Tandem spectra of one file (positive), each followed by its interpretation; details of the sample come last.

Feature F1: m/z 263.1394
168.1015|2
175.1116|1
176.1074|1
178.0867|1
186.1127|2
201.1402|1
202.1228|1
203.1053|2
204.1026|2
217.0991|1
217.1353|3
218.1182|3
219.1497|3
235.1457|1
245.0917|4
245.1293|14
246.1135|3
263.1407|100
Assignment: Ion formula C14H19N2O3+; adduct and structure open. Eluted at 98 s.
Peak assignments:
  168.1015 = C9H14NO2+ loss of C5H5NO
  175.1116 = C12H15O+ loss of C2H4N2O2
  176.1074 = C11H14NO+ loss of C3H5NO2
  178.0867 = C10H12NO2+ loss of C4H7NO
  186.1127 = C9H16NO3+ loss of C5H3N
  202.1228 = C13H16NO+ loss of CH3NO2
  204.1026 = C12H14NO2+ loss of C2H5NO
  218.1182 = C13H16NO2+ loss of CH3NO
  219.1497 = C13H19N2O+ loss of CO2
  245.1293 = C14H17N2O2+ loss of H2O
  246.1135 = C14H16NO3+ loss of NH3
  263.1407 = precursor

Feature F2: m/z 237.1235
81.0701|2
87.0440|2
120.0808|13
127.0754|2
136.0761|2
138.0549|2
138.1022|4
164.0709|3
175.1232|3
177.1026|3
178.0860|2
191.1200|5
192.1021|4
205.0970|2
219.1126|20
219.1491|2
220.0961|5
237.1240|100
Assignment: Ion formula C12H17N2O3+; adduct and structure open. Eluted at 101 s.
Peak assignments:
  81.0701 = C6H9+ loss of C6H8N2O3
  87.0440 = C4H7O2+ loss of C8H10N2O
  120.0808 = C8H10N+ loss of C4H7NO3
  127.0754 = C7H11O2+ loss of C5H6N2O
  136.0761 = C8H10NO+ loss of C4H7NO2
  138.0549 = C7H8NO2+ loss of C5H9NO
  164.0709 = C9H10NO2+ loss of C3H7NO
  175.1232 = C11H15N2+ loss of CH2O3
  177.1026 = C10H13N2O+ loss of C2H4O2
  178.0860 = C10H12NO2+ loss of C2H5NO
  192.1021 = C11H14NO2+ loss of CH3NO
  205.0970 = C11H13N2O2+ loss of CH4O
  219.1126 = C12H15N2O2+ loss of H2O
  220.0961 = C12H14NO3+ loss of NH3
  237.1240 = precursor

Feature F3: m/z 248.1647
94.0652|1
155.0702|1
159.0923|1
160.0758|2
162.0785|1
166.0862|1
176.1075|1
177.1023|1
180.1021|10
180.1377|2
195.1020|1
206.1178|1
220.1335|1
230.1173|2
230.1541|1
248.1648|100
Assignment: Ion formula C15H22NO2+; adduct and structure open. Eluted at 105 s.
Peak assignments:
  94.0652 = C6H8N+ loss of C9H14O2
  160.0758 = C10H10NO+ loss of C5H12O
  166.0862 = C9H12NO2+ loss of C6H10
  176.1075 = C11H14NO+ loss of C4H8O
  180.1021 = C10H14NO2+ loss of C5H8
  180.1377 = C11H18NO+ loss of C4H4O
  206.1178 = C12H16NO2+ loss of C3H6
  220.1335 = C13H18NO2+ loss of C2H4
  230.1541 = C15H20NO+ loss of H2O
  248.1648 = precursor

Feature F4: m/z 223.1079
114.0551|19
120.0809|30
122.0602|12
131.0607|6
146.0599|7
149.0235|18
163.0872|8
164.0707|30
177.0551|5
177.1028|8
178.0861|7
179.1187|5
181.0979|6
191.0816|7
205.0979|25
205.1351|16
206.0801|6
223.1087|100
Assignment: Ion formula C11H15N2O3+; adduct and structure open. Eluted at 112 s.
Peak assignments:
  114.0551 = C5H8NO2+ loss of C6H7NO
  120.0809 = C8H10N+ loss of C3H5NO3
  122.0602 = C7H8NO+ loss of C4H7NO2
  131.0607 = C8H7N2+ loss of C3H8O3
  146.0599 = C9H8NO+ loss of C2H7NO2
  149.0235 = C8H5O3+ loss of C3H10N2
  163.0872 = C9H11N2O+ loss of C2H4O2
  164.0707 = C9H10NO2+ loss of C2H5NO
  177.0551 = C10H9O3+ loss of CH6N2
  177.1028 = C10H13N2O+ loss of CH2O2
  178.0861 = C10H12NO2+ loss of CH3NO
  179.1187 = C10H15N2O+ loss of CO2
  181.0979 = C9H13N2O2+ loss of C2H2O
  191.0816 = C10H11N2O2+ loss of CH4O
  205.0979 = C11H13N2O2+ loss of H2O
  223.1087 = precursor

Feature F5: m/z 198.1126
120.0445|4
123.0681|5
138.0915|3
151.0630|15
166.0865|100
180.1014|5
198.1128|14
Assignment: Ion formula C10H16NO3+; adduct and structure open. Eluted at 113 s.
Peak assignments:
  120.0445 = C7H6NO+ loss of C3H10O2
  151.0630 = C8H9NO2+•
  166.0865 = C9H12NO2+ loss of CH4O
  180.1014 = C10H14NO2+ loss of H2O
  198.1128 = precursor

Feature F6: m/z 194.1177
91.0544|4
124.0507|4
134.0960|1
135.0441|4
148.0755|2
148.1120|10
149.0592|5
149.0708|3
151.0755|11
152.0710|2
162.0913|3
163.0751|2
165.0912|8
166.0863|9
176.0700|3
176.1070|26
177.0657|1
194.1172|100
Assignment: C11H16NO2+; most likely C11H15NO2 as [M+H]+. No structure assigned. Eluted at 115 s.
Peak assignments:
  91.0544 = C7H7+ loss of C4H9NO2
  134.0960 = C9H12N+ loss of C2H4O2
  135.0441 = C8H7O2+ loss of C3H9N
  148.0755 = C9H10NO+ loss of C2H6O
  148.1120 = C10H14N+ loss of CH2O2
  149.0592 = C9H9O2+ loss of C2H7N
  151.0755 = C9H11O2+ loss of C2H5N
  152.0710 = C8H10NO2+ loss of C3H6
  162.0913 = C10H12NO+ loss of CH4O
  163.0751 = C10H11O2+ loss of CH5N
  165.0912 = C10H13O2+ loss of CH3N
  166.0863 = C9H12NO2+ loss of C2H4
  176.1070 = C11H14NO+ loss of H2O
  194.1172 = precursor

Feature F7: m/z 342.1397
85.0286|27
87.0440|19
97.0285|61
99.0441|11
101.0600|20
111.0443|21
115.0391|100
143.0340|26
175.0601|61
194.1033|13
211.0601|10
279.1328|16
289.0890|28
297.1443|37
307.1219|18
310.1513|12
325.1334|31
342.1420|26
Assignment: C12H24NO10+; most likely C12H20O10 as [M+NH4]+. No structure assigned. Likely class: Organooxygen compounds. Eluted at 117 s.
Peak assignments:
  85.0286 = C4H5O2+
  87.0440 = C4H7O2+
  97.0285 = C5H5O2+
  99.0441 = C5H7O2+
  101.0600 = C5H9O2+
  111.0443 = C6H7O2+
  115.0391 = C5H7O3+
  143.0340 = C6H7O4+ loss of C6H17NO6
  175.0601 = C7H11O5+ loss of C5H13NO5
  194.1033 = C7H16NO5+ loss of C5H8O5
  211.0601 = C10H11O5+ loss of C2H13NO5
  342.1420 = precursor

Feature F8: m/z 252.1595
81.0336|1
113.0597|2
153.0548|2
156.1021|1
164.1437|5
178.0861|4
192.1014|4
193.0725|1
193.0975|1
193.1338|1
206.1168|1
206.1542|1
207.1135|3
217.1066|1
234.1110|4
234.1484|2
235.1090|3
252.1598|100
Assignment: Ion formula C14H22NO3+; adduct and structure open. Eluted at 118 s.
Peak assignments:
  81.0336 = C5H5O+ loss of C9H17NO2
  113.0597 = C6H9O2+ loss of C8H13NO
  153.0548 = C8H9O3+ loss of C6H13N
  156.1021 = C8H14NO2+ loss of C6H8O
  164.1437 = C11H18N+ loss of C3H4O3
  178.0861 = C10H12NO2+ loss of C4H10O
  192.1014 = C11H14NO2+ loss of C3H8O
  206.1168 = C12H16NO2+ loss of C2H6O
  206.1542 = C13H20NO+ loss of CH2O2
  234.1484 = C14H20NO2+ loss of H2O
  252.1598 = precursor

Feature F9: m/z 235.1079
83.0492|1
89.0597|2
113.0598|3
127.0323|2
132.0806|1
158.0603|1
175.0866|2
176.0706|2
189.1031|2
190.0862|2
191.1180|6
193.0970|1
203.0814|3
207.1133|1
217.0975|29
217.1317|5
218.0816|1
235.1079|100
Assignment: Ion formula C12H15N2O3+; adduct and structure open. Eluted at 119 s.
Peak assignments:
  83.0492 = C5H7O+ loss of C7H8N2O2
  113.0598 = C6H9O2+ loss of C6H6N2O
  132.0806 = C9H10N+ loss of C3H5NO3
  158.0603 = C10H8NO+ loss of C2H7NO2
  175.0866 = C10H11N2O+ loss of C2H4O2
  176.0706 = C10H10NO2+ loss of C2H5NO
  189.1031 = C11H13N2O+ loss of CH2O2
  190.0862 = C11H12NO2+ loss of CH3NO
  191.1180 = C11H15N2O+ loss of CO2
  203.0814 = C11H11N2O2+ loss of CH4O
  207.1133 = C11H15N2O2+ loss of CO
  217.0975 = C12H13N2O2+ loss of H2O
  218.0816 = C12H12NO3+ loss of NH3
  235.1079 = precursor

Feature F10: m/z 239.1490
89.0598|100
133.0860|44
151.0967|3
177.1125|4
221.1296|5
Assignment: Ion formula C10H23O6+; adduct and structure open. Likely class: Organooxygen compounds. Eluted at 126 s.
Peak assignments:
  89.0598 = C4H9O2+ loss of C6H14O4

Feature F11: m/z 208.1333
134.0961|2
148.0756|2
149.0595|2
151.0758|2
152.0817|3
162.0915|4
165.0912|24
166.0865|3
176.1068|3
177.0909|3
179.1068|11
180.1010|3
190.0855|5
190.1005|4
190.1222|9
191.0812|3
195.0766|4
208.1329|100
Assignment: Ion formula C12H18NO2+; adduct and structure open. Likely class: Tetrahydroisoquinolines. Eluted at 126 s.
Peak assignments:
  134.0961 = C9H12N+ loss of C3H6O2
  148.0756 = C9H10NO+ loss of C3H8O
  149.0595 = C9H9O2+ loss of C3H9N
  151.0758 = C9H11O2+ loss of C3H7N
  162.0915 = C10H12NO+ loss of C2H6O
  165.0912 = C10H13O2+ loss of C2H5N
  166.0865 = C9H12NO2+ loss of C3H6
  176.1068 = C11H14NO+ loss of CH4O
  177.0909 = C11H13O2+ loss of CH5N
  179.1068 = C11H15O2+ loss of CH3N
  190.1222 = C12H16NO+ loss of H2O
  208.1329 = precursor

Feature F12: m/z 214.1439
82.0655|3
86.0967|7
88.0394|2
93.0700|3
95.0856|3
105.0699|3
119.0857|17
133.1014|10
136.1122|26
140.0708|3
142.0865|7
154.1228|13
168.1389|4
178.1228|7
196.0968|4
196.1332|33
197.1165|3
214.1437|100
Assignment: Ion formula C11H20NO3+; adduct and structure open. Eluted at 127 s.
Peak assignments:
  82.0655 = C5H8N+ loss of C6H12O3
  86.0967 = C5H12N+ loss of C6H8O3
  88.0394 = C3H6NO2+ loss of C8H14O
  93.0700 = C7H9+ loss of C4H11NO3
  95.0856 = C7H11+ loss of C4H9NO3
  105.0699 = C8H9+ loss of C3H11NO3
  119.0857 = C9H11+ loss of C2H9NO3
  136.1122 = C9H14N+ loss of C2H6O3
  140.0708 = C7H10NO2+ loss of C4H10O
  142.0865 = C7H12NO2+ loss of C4H8O
  154.1228 = C9H16NO+ loss of C2H4O2
  168.1389 = C10H18NO+ loss of CH2O2
  178.1228 = C11H16NO+ loss of 2 H2O
  196.1332 = C11H18NO2+ loss of H2O
  197.1165 = C11H17O3+ loss of NH3
  214.1437 = precursor

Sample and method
Source given for the study: Ocean Environmental Samples
Acquired on: Q Exactive
Study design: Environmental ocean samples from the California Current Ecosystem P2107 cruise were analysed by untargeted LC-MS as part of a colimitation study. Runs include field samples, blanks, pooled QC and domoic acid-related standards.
Sample: method: Q Exactive
Data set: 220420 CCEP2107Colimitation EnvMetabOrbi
